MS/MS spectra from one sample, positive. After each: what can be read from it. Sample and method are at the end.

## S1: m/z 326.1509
> mz:280.1458 ab:100 <C17H18N3O+ loss of CH2O2>
> mz:326.1494 ab:44 <precursor>
> mz:281.1483 ab:23
> mz:167.0639 ab:6
> mz:140.0499 ab:4 <C10H6N+ loss of C8H14N2O3>
> mz:185.0722 ab:2
What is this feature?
Likely formula C18H19N3O3 ([M+H]+, ion C18H20N3O3+). Estimated probability 1.00. Retention time: 19.9 min.
Possible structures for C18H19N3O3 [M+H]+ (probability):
CC(C)CC(NC(=O)c1cc2c(cn1)[nH]c1ccccc12)C(=O)O: 0.09
CCC(C)C(NC(=O)c1cc2c(cn1)[nH]c1ccccc12)C(=O)O: 0.05
other: 0.86

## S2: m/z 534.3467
> mz:463.2891 ab:100 <C27H43O4S+ loss of H9NO3>
> mz:401.3419 ab:62 <C24H49O2S+ loss of C3H3NO5>
> mz:481.2994 ab:56 <C27H45O5S+ loss of 2 H2O + NH3>
> mz:399.3222 ab:44
> mz:383.3313 ab:40 <C24H47OS+ loss of C3H5NO6>
> mz:452.3734 ab:30 <C27H50NO4+ loss of H2O3S>
> mz:464.2917 ab:29
> mz:454.3898 ab:20 <C27H52NO4+ loss of SO3>
> mz:479.2823 ab:14
> mz:381.3163 ab:14 <C24H45OS+ loss of C3H7NO6>
> mz:402.3449 ab:13
> mz:482.3095 ab:13 <C23H48NO7S+ loss of C4H4>
> mz:457.3311 ab:11 <C26H49O4S+ loss of CH3NO3>
> mz:465.2959 ab:10
> mz:453.3725 ab:10
> mz:400.3306 ab:10
> mz:107.0816 ab:8
> mz:365.3192 ab:8 <C24H45S+ loss of C3H7NO7>
> mz:384.3364 ab:8
> mz:95.0814 ab:8
> mz:109.1009 ab:7 <C8H13+>
> mz:455.3932 ab:6
> mz:105.0659 ab:6
> mz:133.0986 ab:6 <C10H13+>
> mz:119.0851 ab:6 <C9H11+>
> mz:483.2963 ab:5
> mz:436.3655 ab:5 <C23H50NO6+ loss of C4H2OS>
> mz:461.2722 ab:4
> mz:532.3300 ab:4
> mz:435.3510 ab:4 <C24H51O4S+ loss of C3HNO3>
> mz:417.3406 ab:4
> mz:434.3705 ab:4
> mz:480.2817 ab:4
> mz:419.3522 ab:4
> mz:355.2509 ab:4
> mz:403.3371 ab:3
Annotation?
Ion formula C27H52NO7S+; adduct and structure open. Class: Steroids and steroid derivatives. Estimated probability 0.99. Retention time: 20.2 min.

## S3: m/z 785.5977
> mz:357.2785 ab:100 <C24H37O2+>
> mz:358.2811 ab:37
> mz:375.2883 ab:22 <C24H39O3+>
> mz:785.5923 ab:8 <precursor>
> mz:376.2935 ab:7
> mz:359.2835 ab:6
> mz:339.2662 ab:6 <C24H35O+>
> mz:767.5787 ab:3
> mz:768.5837 ab:2
> mz:275.2011 ab:2
> mz:340.2720 ab:2
What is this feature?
Ion formula C48H81O8+; adduct and structure open. Class: Steroids and steroid derivatives. Estimated probability 1.00. Retention time: 20.4 min.

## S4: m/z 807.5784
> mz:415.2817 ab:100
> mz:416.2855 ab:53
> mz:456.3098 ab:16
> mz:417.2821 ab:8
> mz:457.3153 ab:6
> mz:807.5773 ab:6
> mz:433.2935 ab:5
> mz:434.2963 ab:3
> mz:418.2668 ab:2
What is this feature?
Ion formula C48H80NaO8+; adduct and structure open. Class: Steroids and steroid derivatives. Estimated probability 0.97. Retention time: 20.4 min.

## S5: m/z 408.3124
> mz:355.2638 ab:100 <C24H35O2+ loss of 2 H2O + NH3>
> mz:373.2748 ab:31 <C24H37O3+ loss of H2O + NH3>
> mz:337.2534 ab:30 <C24H33O+ loss of H9NO3>
> mz:356.2661 ab:23
> mz:374.2769 ab:8
> mz:338.2558 ab:8
> mz:105.0687 ab:7 <C8H9+>
> mz:107.0846 ab:5 <C8H11+>
> mz:319.2424 ab:4
> mz:357.2696 ab:3
> mz:119.0845 ab:3
> mz:95.0823 ab:3
> mz:109.0976 ab:2
> mz:121.0988 ab:2
Identity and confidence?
Ion formula C24H42NO4+; adduct and structure open. Class: Steroids and steroid derivatives. Estimated probability 1.00. Retention time: 20.5 min.

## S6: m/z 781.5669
> mz:373.2745 ab:100 <C24H37O3+>
> mz:355.2646 ab:84 <C24H35O2+>
> mz:374.2775 ab:38
> mz:356.2659 ab:28
> mz:337.2538 ab:28
> mz:338.2556 ab:11
> mz:357.2723 ab:7
> mz:781.5616 ab:6 <precursor>
> mz:375.2805 ab:6
> mz:319.2422 ab:5 <C24H31+>
> mz:107.0834 ab:2
Identity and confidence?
Ion formula C48H77O8+; adduct and structure open. Class: Steroids and steroid derivatives. Estimated probability 1.00. Retention time: 20.5 min.

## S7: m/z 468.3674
> mz:397.3106 ab:100 <C27H41O2+ loss of H9NO3>
> mz:415.3199 ab:50 <C27H43O3+ loss of 2 H2O + NH3>
> mz:395.2941 ab:30
> mz:413.3114 ab:21
> mz:398.3109 ab:20
> mz:416.3255 ab:13
> mz:414.3065 ab:8
> mz:396.2986 ab:8
> mz:105.0682 ab:8 <C8H9+>
> mz:379.2978 ab:7 <C27H39O+ loss of H11NO4>
> mz:145.1031 ab:4
> mz:399.3298 ab:3
> mz:109.0995 ab:3
> mz:130.0656 ab:3
> mz:119.0862 ab:3
> mz:417.3424 ab:3
> mz:380.3031 ab:2
> mz:121.1093 ab:2
> mz:289.1670 ab:2
> mz:351.1965 ab:2
> mz:107.0845 ab:2
> mz:286.3210 ab:2
> mz:303.2416 ab:2
> mz:437.1743 ab:2
> mz:267.1965 ab:2
What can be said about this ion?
Ion formula C27H50NO5+; adduct and structure open. Class: Steroids and steroid derivatives. Estimated probability 1.00. Retention time: 20.9 min.

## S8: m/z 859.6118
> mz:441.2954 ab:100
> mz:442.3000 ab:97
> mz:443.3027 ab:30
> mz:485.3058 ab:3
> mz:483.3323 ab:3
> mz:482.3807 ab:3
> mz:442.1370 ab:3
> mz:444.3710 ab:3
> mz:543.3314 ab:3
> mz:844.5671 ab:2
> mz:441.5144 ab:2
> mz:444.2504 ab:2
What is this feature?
Ion formula C52H84NaO8+; adduct and structure open. Class: Benzene and substituted derivatives. Estimated probability 0.99. Retention time: 21.5 min.
Possible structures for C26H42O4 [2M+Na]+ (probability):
Diisononyl phthalate, CC(C)CCCCCCOC(=O)c1ccccc1C(=O)OCCCCCCC(C)C: 0.30
Bis(3,5,5-trimethylhexyl) phthalate, CC(CCOC(=O)c1ccccc1C(=O)OCCC(C)CC(C)(C)C)CC(C)(C)C: 0.11
Dinonyl phthalate, CCCCCCCCCOC(=O)c1ccccc1C(=O)OCCCCCCCCC: 0.10
bis(2,4-dimethylheptyl) benzene-1,2-dicarboxylate, CCCC(C)CC(C)COC(=O)c1ccccc1C(=O)OCC(C)CC(C)CCC: 0.08
bis(2,6-dimethylheptyl) benzene-1,2-dicarboxylate, CC(C)CCCC(C)COC(=O)c1ccccc1C(=O)OCC(C)CCCC(C)C: 0.04
other: 0.37

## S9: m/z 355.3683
> mz:324.3261 ab:100 <C21H42NO+ loss of CH5N>
> mz:355.3686 ab:92 <precursor>
> mz:325.3304 ab:29
> mz:338.3420 ab:23 <C22H44NO+ loss of NH3>
> mz:339.3444 ab:6
> mz:326.3414 ab:3
Which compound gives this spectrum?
Likely formula C22H46N2O ([M+H]+, ion C22H47N2O+). Estimated probability 0.99. Retention time: 21.6 min.

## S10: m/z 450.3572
> mz:397.3073 ab:100 <C27H41O2+ loss of 2 H2O + NH3>
> mz:398.3115 ab:29
> mz:379.2986 ab:15 <C27H39O+ loss of H9NO3>
> mz:450.3552 ab:7 <precursor>
> mz:399.3219 ab:5
> mz:380.2993 ab:5
> mz:107.0827 ab:5
> mz:105.0693 ab:3
> mz:297.2289 ab:3
Best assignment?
Likely formula C27H44O4 ([M+NH4]+, ion C27H48NO4+). Class: Steroids and steroid derivatives. Estimated probability 0.95. Retention time: 22.3 min.
Possible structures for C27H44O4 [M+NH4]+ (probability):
3beta,7alpha-Dihydroxy-5-cholestenoate, CC(CCCC(C)C1CCC2C3C(O)C=C4CC(O)CCC4(C)C3CCC12C)C(=O)O: 0.24
CC12CCC3C(C(CCCCCCCC(=O)O)CC4CC(=O)CCC43C)C1CCC2O: 0.05
other: 0.71

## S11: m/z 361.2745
> mz:343.2610 ab:100 <C23H35O2+ loss of H2O>
> mz:325.2482 ab:30 <C23H33O+ loss of 2 H2O>
> mz:344.2725 ab:21
> mz:121.0979 ab:17
> mz:105.0706 ab:17 <C8H9+>
> mz:326.2519 ab:16
> mz:107.0770 ab:15
> mz:307.2284 ab:12 <C19H31O3+ loss of C4H6>
> mz:315.2528 ab:12
> mz:289.2160 ab:11 <C19H29O2+ loss of C4H8O>
> mz:346.1507 ab:11
> mz:327.2474 ab:10
> mz:272.1035 ab:9
> mz:318.1322 ab:9
> mz:274.0815 ab:9
> mz:252.2061 ab:7
> mz:263.2342 ab:7 <C18H31O+ loss of C5H6O2>
> mz:278.2089 ab:7
> mz:313.1024 ab:7
> mz:142.0246 ab:7
> mz:292.2268 ab:7
> mz:279.1206 ab:6
> mz:300.2806 ab:6
> mz:342.1734 ab:6
> mz:109.0943 ab:6
> mz:283.1991 ab:6
> mz:290.2123 ab:6
> mz:333.9211 ab:6
> mz:331.2581 ab:5 <C22H35O2+ loss of CH2O>
> mz:181.1130 ab:5
> mz:259.2100 ab:5
> mz:278.0659 ab:5
> mz:116.0566 ab:5
> mz:275.1964 ab:5 <C18H27O2+ loss of C5H10O>
> mz:326.1461 ab:5
> mz:274.2475 ab:5
Annotation?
Ion formula C23H37O3+; adduct and structure open. Estimated probability 0.92. Retention time: 22.4 min.

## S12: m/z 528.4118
> mz:511.3830 ab:100 <C26H55O9+ loss of NH3>
> mz:528.4065 ab:32 <precursor>
> mz:371.2296 ab:31 <C16H35O9+ loss of C10H23N>
> mz:512.3845 ab:29
> mz:133.0849 ab:16 <C6H13O3+>
> mz:273.2390 ab:10 <C16H33O3+>
> mz:467.3562 ab:9 <C24H51O8+ loss of C2H7NO>
> mz:327.2043 ab:7
> mz:526.4415 ab:7
> mz:423.3314 ab:6 <C22H47O7+ loss of C4H11NO2>
> mz:526.3217 ab:6
> mz:283.1826 ab:6
> mz:513.3688 ab:6
> mz:372.2318 ab:5
> mz:353.2232 ab:5
> mz:265.1646 ab:4 <C12H25O6+>
> mz:373.2319 ab:4
> mz:105.0701 ab:3
> mz:95.0770 ab:3
> mz:511.2289 ab:2
> mz:468.3767 ab:2
Best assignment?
Likely formula C26H54O9 ([M+NH4]+, ion C26H58NO9+). Class: Organooxygen compounds. Estimated probability 0.94. Retention time: 23.5 min.
Possible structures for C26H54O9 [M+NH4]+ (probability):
CCCCCCCCCCOCCOCCOCCOCCOCCOCCOCCOCCO: 0.48
CC(C)CCCCCCCOCCOCCOCCOCCOCCOCCOCCOCCO: 0.05
CCCCCC(CCC)COCCOCCOCCOCCOCCOCCOCCOCCO: 0.04
other: 0.43

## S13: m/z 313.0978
> mz:313.0977 ab:100 <precursor>
> mz:266.0837 ab:29
> mz:295.0865 ab:28 <C20H11N2O+ loss of H2O>
> mz:267.0898 ab:22 <C19H11N2+ loss of CH2O2>
> mz:294.0778 ab:8
> mz:296.0911 ab:7
> mz:268.0941 ab:5
> mz:265.0753 ab:4
> mz:269.0896 ab:1
> mz:297.0866 ab:1
What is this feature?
Likely formula C20H12N2O2 ([M+H]+, ion C20H13N2O2+). Estimated probability 0.98. Retention time: 23.5 min.
Possible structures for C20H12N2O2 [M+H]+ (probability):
5,8-dihydroquinolino[4,3-b]acridine-6,13-dione, O=c1c2ccccc2[nH]c2cc3c(=O)[nH]c4ccccc4c3cc12: 0.19
5,12-dihydroquinolino[4,3-j]phenanthridine-6,13-dione, O=c1[nH]c2ccccc2c2cc3c(=O)[nH]c4ccccc4c3cc12: 0.13
O=c1[nH]c2ccccc2c2c1c(=O)[nH]c1c3ccccc3ccc12: 0.10
Quinacridone, O=c1c2ccccc2[nH]c2cc3c(=O)c4ccccc4[nH]c3cc12: 0.07
5,13-dihydroquinolino[2,3-a]acridine-8,14-dione, O=c1c2ccccc2[nH]c2c1ccc1[nH]c3ccccc3c(=O)c12: 0.04
other: 0.47

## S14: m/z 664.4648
> mz:664.4615 ab:100 <precursor>
> mz:647.4368 ab:43 <C34H63O11+ loss of NH3>
> mz:648.4389 ab:18
> mz:277.2150 ab:6 <C18H29O2+>
> mz:535.3124 ab:6 <C26H47O11+ loss of C8H19N>
> mz:321.2412 ab:5 <C20H33O3+>
> mz:649.4409 ab:4
> mz:121.0643 ab:4 <C8H9O+>
> mz:133.0857 ab:3 <C6H13O3+>
> mz:536.3131 ab:2
> mz:603.4108 ab:2 <C32H59O10+ loss of C2H7NO>
> mz:309.1896 ab:1
> mz:278.2164 ab:1
> mz:313.0973 ab:1
> mz:147.0825 ab:1
> mz:353.2201 ab:1
> mz:323.1899 ab:1
Annotation?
Likely formula C34H62O11 ([M+NH4]+, ion C34H66NO11+). Estimated probability 0.97. Retention time: 23.6 min.
Possible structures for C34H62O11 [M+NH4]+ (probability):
Oxtoxynol-10, CC(C)(C)CC(C)(C)c1ccc(OCCOCCOCCOCCOCCOCCOCCOCCOCCOCCO)cc1: 0.48
CCCCCC(C)(C)c1ccc(OCCOCCOCCOCCOCCOCCOCCOCCOCCOCCO)cc1: 0.07
CCCCCCCCc1ccc(OCCOCCOCCOCCOCCOCCOCCOCCOCCOCCO)cc1: 0.04
CCCCCCCCc1ccccc1OCCOCCOCCOCCOCCOCCOCCOCCOCCOCCO: 0.04
other: 0.37

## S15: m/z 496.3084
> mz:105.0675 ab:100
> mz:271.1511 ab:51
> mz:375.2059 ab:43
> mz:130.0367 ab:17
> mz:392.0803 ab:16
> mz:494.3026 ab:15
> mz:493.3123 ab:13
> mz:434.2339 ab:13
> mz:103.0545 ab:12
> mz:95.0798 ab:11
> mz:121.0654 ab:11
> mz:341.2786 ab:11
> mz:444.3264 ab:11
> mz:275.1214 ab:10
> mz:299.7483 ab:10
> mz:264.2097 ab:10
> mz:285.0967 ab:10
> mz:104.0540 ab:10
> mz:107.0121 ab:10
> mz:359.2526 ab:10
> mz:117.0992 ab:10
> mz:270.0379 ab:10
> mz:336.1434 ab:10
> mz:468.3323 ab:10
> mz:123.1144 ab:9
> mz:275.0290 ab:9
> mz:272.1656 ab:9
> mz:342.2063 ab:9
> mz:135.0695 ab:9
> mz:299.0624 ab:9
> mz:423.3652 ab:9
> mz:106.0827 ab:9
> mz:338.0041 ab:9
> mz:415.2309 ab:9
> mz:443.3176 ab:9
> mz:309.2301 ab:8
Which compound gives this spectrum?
No confident match or formula. Retention time: 24.4 min.

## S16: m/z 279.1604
> mz:149.0236 ab:100 <C8H5O3+ loss of C8H18O>
> mz:121.0291 ab:64 <C7H5O2+ loss of C9H18O2>
> mz:150.0274 ab:10
> mz:122.0323 ab:6
> mz:93.0291 ab:4
> mz:111.0427 ab:3 <C6H7O2+ loss of C10H16O2>
Which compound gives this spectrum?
Neutral formula C16H22O4 ([M+H]+); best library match Dibutyl phthalate, SMILES CCCCOC(=O)c1ccccc1C(=O)OCCCC. The isomer Diisobutyl phthalate (CC(C)COC(=O)c1ccccc1C(=O)OCC(C)C) fits about as well. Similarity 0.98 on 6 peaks. Retention time: 25.0 min.

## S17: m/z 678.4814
> mz:678.4761 ab:100 <precursor>
> mz:661.4503 ab:47 <C35H65O11+ loss of NH3>
> mz:662.4544 ab:17
> mz:291.2296 ab:7 <C19H31O2+>
> mz:663.4602 ab:5
> mz:535.3113 ab:5 <C26H47O11+ loss of C9H21N>
> mz:335.2554 ab:5 <C21H35O3+>
> mz:133.0835 ab:2 <C6H13O3+>
> mz:121.0635 ab:2 <C8H9O+>
> mz:292.2415 ab:2
> mz:617.4241 ab:2
> mz:353.2172 ab:2
> mz:309.1846 ab:2
> mz:317.2446 ab:1
> mz:536.3098 ab:1
> mz:119.0855 ab:1
> mz:283.1753 ab:1
> mz:323.1842 ab:1
> mz:537.4932 ab:1
> mz:573.4048 ab:1
> mz:574.3825 ab:1
> mz:327.1975 ab:1
> mz:618.4179 ab:1
> mz:676.4440 ab:1
Annotation?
Likely formula C35H64O11 ([M+NH4]+, ion C35H68NO11+). Estimated probability 0.93. Retention time: 25.2 min.
Possible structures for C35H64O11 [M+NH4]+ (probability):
CCCCCCCCCc1ccc(OCCOCCOCCOCCOCCOCCOCCOCCOCCOCCO)cc1: 0.49
CC(C)CCCCCCc1ccc(OCCOCCOCCOCCOCCOCCOCCOCCOCCOCCO)cc1: 0.04
CCCCCCCCCc1ccccc1OCCOCCOCCOCCOCCOCCOCCOCCOCCOCCO: 0.04
CC(C)C(C)CC(C)(C)c1ccc(OCCOCCOCCOCCOCCOCCOCCOCCOCCOCCO)cc1: 0.04
CCCCCCC(C)(C)c1ccc(OCCOCCOCCOCCOCCOCCOCCOCCOCCOCCO)cc1: 0.04
other: 0.35

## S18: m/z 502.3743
> mz:359.2061 ab:100 <C18H31O7+ loss of C9H21N>
> mz:485.3446 ab:62 <C27H49O7+ loss of NH3>
> mz:291.2301 ab:41
> mz:360.2117 ab:17
> mz:486.3439 ab:15 <C26H48NO7+ loss of CH4>
> mz:133.0862 ab:11
> mz:121.0626 ab:10 <C8H9O+>
> mz:292.2318 ab:10
> mz:335.2582 ab:10
> mz:315.1797 ab:8 <C16H27O6+ loss of C11H25NO>
> mz:271.1528 ab:6 <C14H23O5+>
> mz:502.3681 ab:5 <precursor>
> mz:361.2075 ab:4
> mz:103.0505 ab:4
> mz:487.3528 ab:4
> mz:91.0511 ab:3
> mz:441.3232 ab:3
> mz:273.2216 ab:2
What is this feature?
Likely formula C27H48O7 ([M+NH4]+, ion C27H52NO7+). Estimated probability 0.95. Retention time: 25.8 min.
Possible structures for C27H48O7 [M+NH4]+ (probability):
CCCCCCC(C)(C)c1ccc(OCCOCCOCCOCCOCCOCCO)cc1: 0.16
CCCCCCCCCc1ccc(OCCOCCOCCOCCOCCOCCO)cc1: 0.04
other: 0.80

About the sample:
Species: Bacteria (unidentified marine isolate)
Instrument: micrOTOF-Q II
Study design: Marine bacteria isolates were grown in A1 liquid medium and extracted with ethyl acetate for molecular networking. Isolates are annotated with insecticidal and cytotoxic activity and origin.
Sample: method: C18 reverse phase, ESI positive, micrOTOF-Q II; extract: ethyl acetate; medium: A1 liquid medium; material: bacterial culture extract; insecticidal activity class: C
Project: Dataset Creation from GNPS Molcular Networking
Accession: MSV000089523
